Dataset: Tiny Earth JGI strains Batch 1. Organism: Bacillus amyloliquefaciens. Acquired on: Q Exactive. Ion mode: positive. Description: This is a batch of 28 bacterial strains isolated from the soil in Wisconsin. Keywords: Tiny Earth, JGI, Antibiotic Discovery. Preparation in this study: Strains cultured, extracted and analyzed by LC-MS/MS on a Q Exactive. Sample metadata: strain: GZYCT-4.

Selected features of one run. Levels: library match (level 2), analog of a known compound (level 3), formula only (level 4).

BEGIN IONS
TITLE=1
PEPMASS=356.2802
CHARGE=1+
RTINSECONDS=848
356.2802 5 C20H38NO4+ precursor
106.0505 100 C3H8NO3+
95.0862 3
88.0400 11 C3H6NO2+
83.0863 3
81.0706 3
60.0453 25 C2H6NO+
END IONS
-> Ion formula C20H38NO4+; adduct and structure open. Likely class: Carboxylic acids and derivatives.

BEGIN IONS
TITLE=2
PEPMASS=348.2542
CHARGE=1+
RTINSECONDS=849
348.2530 12 C21H34NO3+ precursor
330.2440 10 C21H32NO2+ (H2O lost)
292.2270 12
234.1854 22 C15H24NO+ (C6H10O2 lost)
217.1593 82 C15H21O+ (C6H13NO2 lost)
216.1752 11 C15H22N+ (C6H12O3 lost)
199.1487 71 C15H19+ (C6H15NO3 lost)
198.1491 10 C11H20NO2+ (C10H14O lost)
178.1600 6 C12H20N+ (C9H14O3 lost)
171.1172 10 C13H15+ (C8H19NO3 lost)
161.1329 100 C12H17+ (C9H17NO3 lost)
159.1171 21 C12H15+ (C9H19NO3 lost)
157.1016 25 C12H13+ (C9H21NO3 lost)
145.1016 69 C11H13+
143.0860 16 C11H11+
133.1015 17 C10H13+
132.1021 6 C6H14NO2+
123.0810 16 C8H11O+
121.1017 11 C9H13+
119.0861 23 C9H11+
105.0705 23 C8H9+
98.0970 13 C6H12N+
93.0706 13 C7H9+
91.0550 12 C7H7+
84.0815 39 C5H10N+
70.0660 42 C4H8N+
69.0708 13 C5H9+
57.0344 20 C3H5O+
END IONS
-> Ion formula C21H34NO3+; adduct and structure open.

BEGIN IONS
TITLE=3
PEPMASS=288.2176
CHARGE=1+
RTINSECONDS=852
288.2176 3 C15H30NO4+ precursor
270.2072 3
120.0661 100 C4H10NO3+ (C11H20O lost)
109.1018 3
102.0556 38 C4H8NO2+ (C11H22O2 lost)
95.0862 14 C7H11+ (C8H19NO4 lost)
81.0706 5 C6H9+
74.0609 29 C3H8NO+
56.0504 9 C3H6N+
END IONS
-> Ion formula C15H30NO4+; adduct and structure open. Likely class: Carboxylic acids and derivatives.

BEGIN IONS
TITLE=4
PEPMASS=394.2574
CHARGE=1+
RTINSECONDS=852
394.2574 100 C20H37NNaO5+ precursor
376.2462 10 C20H35NNaO4+ (H2O lost)
332.2568 19 C19H35NNaO2+ (CH2O3 lost)
293.2089 1 C16H30NaO3+ (C4H7NO2 lost)
142.0478 17 C4H9NNaO3+
99.0991 1
90.0184 1 C2H4NO3+
86.0217 1 CH5NNaO2+
61.0268 1
54.0807 1
END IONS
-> Ion C20H37NNaO5+, likely [M+Na]+ of C20H37NO5; structure open.

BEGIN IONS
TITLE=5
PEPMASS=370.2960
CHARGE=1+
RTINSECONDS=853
370.2966 5 C21H40NO4+ precursor
352.2855 3 C21H38NO3+ (H2O lost)
120.0661 100 C4H10NO3+
102.0556 33 C4H8NO2+
74.0609 32 C3H8NO+
69.0707 4 C5H9+
56.0504 8 C3H6N+
END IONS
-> [M+H]+ of FA 17:1 amide of threonine, C21H39NO4; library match, given at the level the spectrum supports. Belongs to N-acyl amide.

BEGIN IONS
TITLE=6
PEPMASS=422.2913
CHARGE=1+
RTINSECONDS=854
369.2436 45 C24H33O3+ (2 H2O + NH3 lost)
351.2320 62
201.0918 46 C13H13O2+
199.1121 55 C14H15O+
195.1178 10 C15H15+
183.0810 100 C13H11O+
182.1177 14 C10H16NO2+
171.1173 61 C13H15+
158.9968 12
155.0858 40 C12H11+
153.1280 26 C10H17O+
145.1019 14 C11H13+
143.0859 31 C11H11+
135.1173 34 C10H15+
133.0651 26 C9H9O+
131.0860 13 C10H11+
129.0702 49 C10H9+
117.0703 63 C9H9+
107.0861 24 C8H11+
105.0704 39 C8H9+
98.9760 28
93.0705 27 C7H9+
91.0549 30 C7H7+
81.0707 13 C6H9+
79.0550 34 C6H7+
70.0660 21
69.0708 33 C5H9+
67.0551 15 C5H7+
END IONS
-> Ion formula C24H40NO5+; adduct and structure open.

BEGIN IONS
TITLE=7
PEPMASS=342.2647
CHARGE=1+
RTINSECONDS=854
342.2644 8 C19H36NO4+ precursor
324.2542 5 C19H34NO3+ (H2O lost)
120.0661 29 C4H10NO3+
106.0505 100 C3H8NO3+
102.0556 13 C4H8NO2+
95.0862 4 C7H11+
88.0400 10 C3H6NO2+
81.0706 5 C6H9+
74.0609 10 C3H8NO+
69.0708 5 C5H9+
60.0453 24 C2H6NO+
END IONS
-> Ion formula C19H36NO4+; adduct and structure open. Likely class: Carboxylic acids and derivatives.

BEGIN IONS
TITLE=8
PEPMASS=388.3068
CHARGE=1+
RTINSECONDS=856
370.2959 11 C21H40NO4+ (H2O lost)
352.2855 5 C21H38NO3+ (2 H2O lost)
120.0661 100 C4H10NO3+
102.0556 31 C4H8NO2+
74.0609 26 C3H8NO+
56.0504 7 C3H6N+
END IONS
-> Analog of 3-hydroxyhexadecanoyl threonine (CCCCCCCCCCCCCC(O)CC(=O)NC(C(=O)O)C(C)O); mass difference +14.0157, +CH2. (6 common, 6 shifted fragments) So [M+H]+ of C21H41NO5. Suggests one more CH2 (methylated form or homolog).

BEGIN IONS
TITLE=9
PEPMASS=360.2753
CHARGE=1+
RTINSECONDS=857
342.2646 11 C19H36NO4+ (H2O lost)
342.2293 7
314.1301 6
263.1396 28
245.1293 4
217.1340 18
166.0867 4
148.0608 27 C5H10NO4+
130.0503 30 C5H8NO3+
126.0555 4
120.0812 11 C8H10N+
120.0661 24 C4H10NO3+
116.0711 8 C5H10NO2+
106.0505 63 C3H8NO3+
102.0555 18 C4H8NO2+
98.0606 4 C5H8NO+
97.1019 3
88.0400 7 C3H6NO2+
84.0451 12 C4H6NO+
81.0707 3
74.0609 7 C3H8NO+
70.0660 100 C4H8N+
69.0707 4
60.0453 16 C2H6NO+
END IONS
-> Ion C19H38NO5+, likely [M+H]+ of C19H37NO5; structure open.
Chance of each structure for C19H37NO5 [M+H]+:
  3-hydroxyhexadecanoyl serine, CCCCCCCCCCCCCC(O)CC(=O)NC(CO)C(=O)O (in silico) 0.13
  none of these 0.87

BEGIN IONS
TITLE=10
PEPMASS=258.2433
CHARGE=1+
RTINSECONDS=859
258.2434 26 C15H32NO2+ precursor
212.1439 11
198.2222 100 C13H28N+ (C2H4O2 lost)
156.0811 6
144.0812 3
69.0707 3
END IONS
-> Ion C15H32NO2+, likely [M+H]+ of C15H31NO2; structure open. Likely class: Carboxylic acids and derivatives.
Chance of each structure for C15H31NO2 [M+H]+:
  3-(dodecylamino)propanoic acid, CCCCCCCCCCCCNCCC(=O)O 0.51
  none of these 0.49

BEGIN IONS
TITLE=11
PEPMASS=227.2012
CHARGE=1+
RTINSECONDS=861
209.1904 35 C14H25O+ (H2O lost)
191.1797 81 C14H23+ (2 H2O lost)
153.1277 22 C10H17O+ (C4H10O lost)
149.1329 27 C11H17+ (C3H10O2 lost)
139.1122 23 C9H15O+ (C5H12O lost)
135.1172 49
125.0967 21 C8H13O+ (C6H14O lost)
123.1174 16 C9H15+ (C5H12O2 lost)
121.1017 48 C9H13+ (C5H14O2 lost)
113.0964 10 C7H13O+ (C7H14O lost)
111.1174 19 C8H15+ (C6H12O2 lost)
111.0811 19 C7H11O+ (C7H16O lost)
109.1017 39 C8H13+ (C6H14O2 lost)
107.0862 40 C8H11+ (C6H16O2 lost)
98.9760 10
97.1018 56 C7H13+ (C7H14O2 lost)
97.0655 29 C6H9O+ (C8H18O lost)
95.0862 59 C7H11+ (C7H16O2 lost)
93.0706 32 C7H9+ (C7H18O2 lost)
85.1019 18 C6H13+ (C8H14O2 lost)
83.0863 63 C6H11+ (C8H16O2 lost)
81.0706 42 C6H9+ (C8H18O2 lost)
79.0551 13 C6H7+ (C8H20O2 lost)
71.0864 37 C5H11+ (C9H16O2 lost)
69.0707 100 C5H9+ (C9H18O2 lost)
67.0551 17 C5H7+ (C9H20O2 lost)
57.0708 57 C4H9+ (C10H18O2 lost)
55.0552 31 C4H7+ (C10H20O2 lost)
END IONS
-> Ion formula C14H27O2+; adduct and structure open.

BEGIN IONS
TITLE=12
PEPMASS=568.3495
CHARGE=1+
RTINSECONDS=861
551.3222 6 C30H47O9+ (NH3 lost)
453.0519 4
447.2586 9
435.1325 4
285.1595 4
269.1544 20 C18H21O2+
255.1861 4
255.1664 7
254.1621 9
236.1517 5
225.1288 5 C16H17O+
223.1120 5 C16H15O+
183.1216 5
182.1181 18 C10H16NO2+
177.1129 9 C8H17O4+
165.0912 21 C10H13O2+
149.0964 5 C10H13O+
147.0806 18 C10H11O+
133.0863 61 C6H13O3+
131.0855 6 C10H11+
121.0654 94 C8H9O+
119.0859 4 C9H11+
105.0704 100 C8H9+
89.1198 4
89.0604 93 C4H9O2+
87.0448 4
71.0694 7
70.0660 36
END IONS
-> Ion formula C30H50NO9+; adduct and structure open.

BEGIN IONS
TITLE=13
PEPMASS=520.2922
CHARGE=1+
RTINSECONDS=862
367.2279 67 C24H31O3+ (C4H11NO5 lost)
349.2170 51
256.1830 34 C18H24O+•
201.0914 47 C13H13O2+
199.1123 36 C14H15O+
183.0810 85 C13H11O+
173.0966 39 C12H13O+
171.1174 58 C13H15+
169.1017 28 C13H13+
157.1017 25 C12H13+
155.0860 74 C12H11+
151.1121 31 C10H15O+
149.1326 23 C11H17+
145.1018 25 C11H13+
143.0860 48 C11H11+
135.1175 26 C10H15+
133.1017 85 C10H13+
131.0860 52 C10H11+
129.0704 88 C10H9+
117.0703 100 C9H9+
109.1017 40 C8H13+
107.0861 34 C8H11+
105.0705 97 C8H9+
93.0705 48 C7H9+
91.0549 55 C7H7+
81.0706 34 C6H9+
79.0550 54 C6H7+
67.0551 30 C5H7+
END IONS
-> Ion C28H42NO8+, likely [M+NH4]+ of C28H38O8; structure open.
Chance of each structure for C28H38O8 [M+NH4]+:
  7-O-succinyl macrolactin A, CC1CCCC=CC=CC(O)CC(O)CC=CC=CC(OC(=O)CCC(=O)O)CC=CC=CC(=O)O1 0.41
  none of these 0.59

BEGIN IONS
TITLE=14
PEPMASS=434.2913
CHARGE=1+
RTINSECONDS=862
381.2434 25 C25H33O3+ (2 H2O + NH3 lost)
363.2329 36 C25H31O2+ (H9NO3 lost)
270.1985 18 C19H26O+•
253.1591 27
201.0915 41 C13H13O2+
199.1127 38 C14H15O+
183.0808 73 C13H11O+
182.1183 48 C10H16NO2+
181.1017 27 C14H13+
171.1174 54 C13H15+
169.1013 33 C13H13+
157.1015 24 C12H13+
155.0860 68 C12H11+
147.1171 48 C11H15+
145.1015 39 C11H13+
143.0859 55 C11H11+
131.0858 30 C10H11+
129.0703 93 C10H9+
121.1016 37 C9H13+
119.0860 36 C9H11+
117.0705 100 C9H9+
105.0704 84 C8H9+
95.0863 29 C7H11+
93.0706 37 C7H9+
91.0550 65 C7H7+
81.0707 64 C6H9+
79.0550 55 C6H7+
67.0550 36 C5H7+
END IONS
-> Ion formula C25H40NO5+; adduct and structure open.

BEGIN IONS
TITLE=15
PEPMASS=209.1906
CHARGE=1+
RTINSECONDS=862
209.1905 100 C14H25O+ precursor
191.1800 95 C14H23+ (H2O lost)
149.1330 20 C11H17+ (C3H8O lost)
139.1120 9 C9H15O+ (C5H10 lost)
137.1327 8 C10H17+ (C4H8O lost)
135.1173 52 C10H15+ (C4H10O lost)
125.0964 10 C8H13O+ (C6H12 lost)
123.1173 16 C9H15+ (C5H10O lost)
121.1017 38 C9H13+ (C5H12O lost)
111.1174 17 C8H15+ (C6H10O lost)
111.0810 12 C7H11O+ (C7H14 lost)
109.1017 42 C8H13+ (C6H12O lost)
107.0860 23 C8H11+ (C6H14O lost)
99.0810 8 C6H11O+ (C8H14 lost)
98.9758 9
97.1019 38 C7H13+ (C7H12O lost)
97.0654 17 C6H9O+ (C8H16 lost)
95.0862 59 C7H11+ (C7H14O lost)
93.0705 15 C7H9+ (C7H16O lost)
85.0654 11 C5H9O+ (C9H16 lost)
83.0863 38 C6H11+ (C8H14O lost)
81.0707 33 C6H9+ (C8H16O lost)
79.0549 10 C6H7+ (C8H18O lost)
71.0500 9 C4H7O+ (C10H18 lost)
69.0708 78 C5H9+ (C9H16O lost)
67.0551 12 C5H7+ (C9H18O lost)
57.0708 10 C4H9+ (C10H16O lost)
55.0551 25 C4H7+ (C10H18O lost)
END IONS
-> Ion formula C14H25O+; adduct and structure open. Likely class: Fatty Acyls.

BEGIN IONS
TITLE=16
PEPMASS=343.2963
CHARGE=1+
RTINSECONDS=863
325.2573 4
301.0862 3
240.2326 59 C15H30NO+ (C4H9NO2 lost)
230.1588 3
107.0538 18
106.0505 100 C3H8NO3+
95.0862 3
88.0400 13 C3H6NO2+
83.0862 3
81.0706 3
61.0486 4
60.0453 33 C2H6NO+
END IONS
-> Ion formula C19H39N2O3+; adduct and structure open. Likely class: Carboxylic acids and derivatives.

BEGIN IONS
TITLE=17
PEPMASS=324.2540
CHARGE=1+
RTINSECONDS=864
324.2539 100 C19H34NO3+ precursor
278.2488 17 C18H32NO+ (CH2O2 lost)
192.1113 3
143.8568 3
142.0506 3 C6H8NO3+ (C13H26 lost)
97.9182 3
95.0863 11 C7H11+
91.0907 3
90.0557 35 C3H8NO2+
81.0706 7 C6H9+
69.0709 5 C5H9+
67.0552 3 C5H7+
60.0453 38 C2H6NO+
56.0373 3
END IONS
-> Ion formula C19H34NO3+; adduct and structure open.

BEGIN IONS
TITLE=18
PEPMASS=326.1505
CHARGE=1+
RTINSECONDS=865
326.1505 40 C18H20N3O3+ precursor
280.1451 100 C17H18N3O+ (CH2O2 lost)
262.1348 3
213.0664 32 C12H9N2O2+ (C6H11NO lost)
212.0826 5 C12H10N3O+ (C6H10O2 lost)
185.0715 28 C11H9N2O+ (C7H11NO2 lost)
104.0712 30 C4H10NO2+
69.0708 3
58.0661 17 C3H8N+
END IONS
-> Ion C18H20N3O3+, likely [M+H]+ of C18H19N3O3; structure open.
Chance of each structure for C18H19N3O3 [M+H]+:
  CCC(C)C(NC(=O)c1cc2c(cn1)[nH]c1ccccc12)C(=O)O 0.05
  CC(C)CC(NC(=O)c1nccc2c1[nH]c1ccccc12)C(=O)O (in silico) 0.04
  CC(C)CC(NC(=O)c1cc2c(cn1)[nH]c1ccccc12)C(=O)O 0.03
  none of these 0.88

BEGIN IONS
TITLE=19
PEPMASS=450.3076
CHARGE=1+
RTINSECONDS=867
395.8867 5
271.2266 6
253.2166 18 C16H29O2+ (C6H15NO6 lost)
235.2062 100 C16H27O+
217.1956 73 C16H25+
175.1487 6 C13H19+
165.1276 8 C11H17O+
161.1326 7 C12H17+
151.1121 7 C10H15O+
147.1174 6 C11H15+
137.1327 6 C10H17+
137.0967 7 C9H13O+
135.1171 6 C10H15+
133.1017 23 C10H13+
123.1174 8 C9H15+
121.1016 7 C9H13+
119.0862 7 C9H11+
111.1172 7 C8H15+
109.1015 7 C8H13+
107.0863 5 C8H11+
97.1019 35 C7H13+
95.0863 19 C7H11+
91.0548 7 C7H7+
85.0293 8 C4H5O2+
83.0863 21 C6H11+
81.0705 9 C6H9+
69.0708 17 C5H9+
57.0709 5 C4H9+
END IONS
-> Ion C22H44NO8+, likely [M+NH4]+ of C22H40O8; structure open.

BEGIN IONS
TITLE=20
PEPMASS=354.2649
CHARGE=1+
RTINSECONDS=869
354.2647 16 C20H36NO4+ precursor
336.2535 3
175.1488 3 C13H19+ (C7H17NO4 lost)
149.1329 4 C11H17+
135.1174 5 C10H15+
121.1018 3 C9H13+
120.0662 4
118.0869 12
109.1018 9 C8H13+
107.0862 3 C8H11+
106.0505 100 C3H8NO3+
103.0759 8
95.0863 11 C7H11+
93.0707 3 C7H9+
88.0400 14 C3H6NO2+
83.0863 5 C6H11+
81.0706 8 C6H9+
72.0816 13
69.0707 4 C5H9+
67.0551 4 C5H7+
60.0453 26 C2H6NO+
END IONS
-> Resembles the [M+H]+ spectrum of FA 15:1 amide of serine (m/z 328.2482); the precursor differs by +C2H2. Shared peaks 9, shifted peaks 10. So [M+H]+ of C20H35NO4. Reads as C2H2 more (two carbons and a double bond). The formula is firmer than the structure.

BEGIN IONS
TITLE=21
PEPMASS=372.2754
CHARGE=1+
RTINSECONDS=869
372.2747 12 C20H38NO5+ precursor
354.2646 47 C20H36NO4+ (H2O lost)
308.2592 5 C19H34NO2+ (CH2O2 + H2O lost)
175.1488 7
161.1326 3
147.1170 6
133.1017 6
120.0661 93 C4H10NO3+
118.0868 28 C5H12NO2+
113.0966 8 C7H13O+
109.1017 14 C8H13+
107.0862 6 C8H11+
106.0505 100 C3H8NO3+
102.0555 41 C4H8NO2+
97.1017 13 C7H13+
95.0862 13 C7H11+
91.0580 6
88.0400 13 C3H6NO2+
85.1019 8
83.0862 11 C6H11+
81.0706 10 C6H9+
74.0609 42 C3H8NO+
73.0476 6
72.0816 26
69.0708 13 C5H9+
67.0550 5 C5H7+
60.0453 33 C2H6NO+
56.0504 7 C3H6N+
END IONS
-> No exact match. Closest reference: FA 14:1 amide of threonine ([M+H]+ 328.2482), shifted by +44.0262 (+C2H4O). (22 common, 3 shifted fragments) So [M+H]+ of C20H37NO5. The formula is firmer than the structure.

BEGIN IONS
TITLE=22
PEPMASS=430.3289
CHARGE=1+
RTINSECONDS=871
395.2914 62 C22H39N2O4+ (H2O + NH3 lost)
369.3126 12 C21H41N2O3+ (CH3NO2 lost)
368.2100 10
354.2327 11
352.2159 9
351.3026 5 C21H39N2O2+ (CH5NO3 lost)
340.2190 4
237.2214 3
219.2115 6 C16H27+
159.0768 100 C6H11N2O3+
135.1170 3
133.1017 4
121.1018 6 C9H13+
115.0871 32 C5H11N2O+
113.0715 26 C5H9N2O+
98.9847 11
97.1018 4
95.0862 5 C7H11+
70.0660 19 C4H8N+
END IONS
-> Tentative composition C22H44N3O5+. Likely class: Carboxylic acids and derivatives.
